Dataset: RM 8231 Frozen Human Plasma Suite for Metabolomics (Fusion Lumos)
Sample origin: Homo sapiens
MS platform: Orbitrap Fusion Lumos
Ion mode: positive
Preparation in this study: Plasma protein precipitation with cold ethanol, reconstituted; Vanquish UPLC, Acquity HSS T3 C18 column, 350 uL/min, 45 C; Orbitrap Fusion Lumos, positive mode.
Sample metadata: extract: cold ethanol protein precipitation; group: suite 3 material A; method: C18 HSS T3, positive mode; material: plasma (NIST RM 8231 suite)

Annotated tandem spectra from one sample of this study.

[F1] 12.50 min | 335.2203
55.0538 [49] C4H7+
79.0535 [48] C6H7+
81.0692 [47] C6H9+
93.0690 [61] C7H9+
97.0640 [75] C6H9O+
107.0483 [53] C7H7O+
125.0588 [59] C7H9O2+
139.0744 [100] C8H11O2+ loss of C12H20O2
167.0692 [53] C9H11O3+ loss of C11H20O
191.1419 [58] C13H19O+ loss of C7H12O3
-> The ion is C20H31O4+. (p = 1.00)

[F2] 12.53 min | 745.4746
57.0693 [9] C4H9+
67.0535 [6] C5H7+
71.0848 [7] C5H11+
81.0690 [7] C6H9+
91.0533 [7] C7H7+
95.0846 [8] C7H11+
146.9805 [100] C2H5NaO4P+
313.2720 [11] C19H37O3+
599.5013 [4]
621.4824 [45] C39H66NaO4+ loss of C2H5O4P
-> The ion is C41H71NaO8P+. This ion alone may not settle the call. (p = 0.95)

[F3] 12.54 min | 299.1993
91.0534 [22] C7H7+
105.0691 [27] C8H9+ loss of C12H18O2
129.0688 [39] C10H9+ loss of C10H18O2
143.0845 [30] C11H11+ loss of C9H16O2
155.0845 [24] C12H11+ loss of C8H16O2
157.1001 [26] C12H13+ loss of C8H14O2
169.0999 [30] C13H13+ loss of C7H14O2
183.1156 [22] C14H15+ loss of C6H12O2
281.1892 [22]
299.1991 [100] precursor
-> The ion is C20H27O2+. (p = 1.00)

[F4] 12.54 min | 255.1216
69.0693 [12] C5H9+ loss of C8H10O5
81.0692 [12] C6H9+ loss of C7H10O5
95.0847 [12] C7H11+ loss of C6H8O5
107.0847 [13] C8H11+ loss of C5H8O5
109.1004 [12] C8H13+ loss of C5H6O5
181.0848 [100] C10H13O3+ loss of C3H6O2
195.1004 [32] C11H15O3+ loss of C2H4O2
211.0260 [16]
227.0210 [27]
241.0363 [18]
-> The ion is C13H19O5+. (p = 0.96)

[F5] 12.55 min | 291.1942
55.0538 [56] C4H7+
57.0330 [100] C3H5O+
57.0695 [75] C4H9+
67.0537 [46] C5H7+
81.0691 [59] C6H9+
109.0639 [100] C7H9O+ loss of C11H18O2
110.0674 [73]
149.0952 [50] C10H13O+ loss of C8H14O2
150.0983 [59]
274.1871 [90]
-> The ion is C18H27O3+. (p = 1.00)

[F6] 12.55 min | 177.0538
79.0535 [48] C6H7+ loss of C4H2O3
80.0487 [33]
84.9589 [57]
91.0535 [66] C7H7+ loss of C3H2O3
93.0691 [57] C7H9+ loss of C3O3
105.0690 [32] C8H9+ loss of C2O3
107.0847 [40]
117.0690 [30]
131.0845 [56]
149.0223 [100] C8H5O3+ loss of C2H4
-> The ion is C10H9O3+. May be an in-source fragment. (p = 1.00)

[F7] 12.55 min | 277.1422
55.0538 [51] C4H7+
67.0536 [74] C5H7+
69.0692 [68] C5H9+
79.0535 [61] C6H7+ loss of C10H14O4
81.0692 [79] C6H9+ loss of C10H12O4
93.0691 [100] C7H9+ loss of C9H12O4
95.0483 [54] C6H7O+ loss of C10H14O3
95.0847 [54] C7H11+ loss of C9H10O4
107.0846 [59] C8H11+ loss of C8H10O4
235.1680 [68]
-> The ion is C16H21O4+. (p = 0.95)

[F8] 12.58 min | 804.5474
57.0693 [9] C4H9+
67.0535 [7] C5H7+
71.0722 [7]
86.0955 [55] C5H12N+
91.0533 [8] C7H7+
95.0845 [9] C7H11+
146.9805 [100] C2H5NaO4P+
313.2720 [12] C19H37O3+
621.4825 [48]
745.4745 [8] C41H71NaO8P+ loss of C3H9N
-> Ion C44H80NNaO8P+, likely [M+Na]+ of C44H80NO8P; structure open. Likely class: Glycerophospholipids. (p = 0.93)

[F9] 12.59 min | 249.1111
55.0538 [16] C4H7+ loss of C10H10O4
79.0537 [11] C6H7+ loss of C8H10O4
81.0691 [23] C6H9+ loss of C8H8O4
91.0533 [16] C7H7+ loss of C7H10O4
93.0692 [14] C7H9+ loss of C7H8O4
95.0845 [14] C7H11+ loss of C7H6O4
105.0690 [16] C8H9+ loss of C6H8O4
119.0849 [12] C9H11+ loss of C5H6O4
149.0222 [100] C8H5O3+ loss of C6H12O
193.0119 [56]
-> The ion is C14H17O4+. (p = 0.99)

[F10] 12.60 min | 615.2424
241.0958 [63] C14H13N2O2+
255.1116 [25] C15H15N2O2+
283.1062 [29] C16H15N2O3+
299.1375 [31] C17H19N2O3+
301.1166 [100] C16H17N2O4+
327.1321 [21] C18H19N2O4+
329.1114 [41] C17H17N2O5+
524.2020 [24] C32H30NO6+ loss of CH5N3O2
597.2302 [18] C33H33N4O7+ loss of H2O
615.2404 [15] precursor
-> Ion C33H35N4O8+, likely [M+H]+ of C33H34N4O8; structure open. Likely class: Tetrapyrroles and derivatives. (p = 0.97)

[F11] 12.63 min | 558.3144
60.0802 [4]
86.0955 [21] C5H12N+
95.0845 [2]
104.1059 [100] C5H14NO+
146.9806 [20] C2H5NaO4P+
184.0719 [30]
375.2491 [13]
437.2030 [2]
499.2407 [40] C23H41NaO8P+ loss of C3H9N
558.3154 [7] precursor
-> Ion C26H50NNaO8P+, likely [M+Na]+ of C26H50NO8P; structure open. Likely class: Glycerophospholipids. (p = 0.96)

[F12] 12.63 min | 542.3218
60.0804 [5] C3H10N+
86.0958 [16] C5H12N+
104.1063 [62] C5H14NO+
124.9991 [6] C2H6O4P+
184.0724 [100] C5H15NO4P+
524.3108 [3]
542.3214 [8] precursor
-> lysophosphatidylcholine; LPC 20:5; C28H48NO7P; [M+H]+.
